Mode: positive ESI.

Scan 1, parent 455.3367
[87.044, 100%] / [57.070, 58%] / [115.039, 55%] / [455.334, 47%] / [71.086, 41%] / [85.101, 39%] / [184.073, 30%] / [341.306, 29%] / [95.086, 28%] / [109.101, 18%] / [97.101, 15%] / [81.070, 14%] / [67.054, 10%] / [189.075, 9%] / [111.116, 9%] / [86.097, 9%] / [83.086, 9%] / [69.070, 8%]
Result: Precursor ion composition C26H47O6+; no structure assigned. RT 7.0 min.
Peak formulas, by exact mass: m/z 455.334 C26H47O6+ (precursor) | m/z 341.306 C21H41O3+ | m/z 189.075 C8H13O5+ | m/z 184.073 C9H12O4+• | m/z 115.039 C5H7O3+ | m/z 111.116 C8H15+ | m/z 109.101 C8H13+ | m/z 97.101 C7H13+ | m/z 95.086 C7H11+ | m/z 87.044 C4H7O2+ | m/z 85.101 C6H13+ | m/z 83.086 C6H11+ | m/z 81.070 C6H9+ | m/z 71.086 C5H11+ | m/z 69.070 C5H9+ | m/z 67.054 C5H7+ | m/z 57.070 C4H9+

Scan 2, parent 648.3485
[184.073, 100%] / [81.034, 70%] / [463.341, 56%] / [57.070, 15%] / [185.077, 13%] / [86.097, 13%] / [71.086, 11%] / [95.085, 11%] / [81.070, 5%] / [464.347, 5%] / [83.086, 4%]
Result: Ion formula C29H56NNaO11P+; adduct and structure open. This ion alone may not settle the call. RT 7.1 min.
Peak formulas, by exact mass: m/z 95.085 C7H11+ | m/z 86.097 C5H12N+ | m/z 83.086 C6H11+ | m/z 81.070 C6H9+ | m/z 81.034 C5H5O+ | m/z 71.086 C5H11+ | m/z 57.070 C4H9+

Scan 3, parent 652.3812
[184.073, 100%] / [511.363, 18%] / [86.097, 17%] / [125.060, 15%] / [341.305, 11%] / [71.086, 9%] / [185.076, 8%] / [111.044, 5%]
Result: Ion formula C31H59NO11P+; adduct and structure open. Class: Glycerophospholipids. RT 7.0 min.
Peak formulas, by exact mass: m/z 511.363 C29H51O7+ | m/z 341.305 C21H41O3+ | m/z 184.073 C5H15NO4P+ | m/z 125.060 C7H9O2+ | m/z 111.044 C6H7O2+ | m/z 86.097 C5H12N+ | m/z 71.086 C5H11+

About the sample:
Sample origin: Mus musculus
Mass spectrometer: Q Exactive
Preparation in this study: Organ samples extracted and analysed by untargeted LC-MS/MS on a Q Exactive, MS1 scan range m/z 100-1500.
Run details: material: heart; sex: female
Study: ABX 3D Mouse Plates 22-28
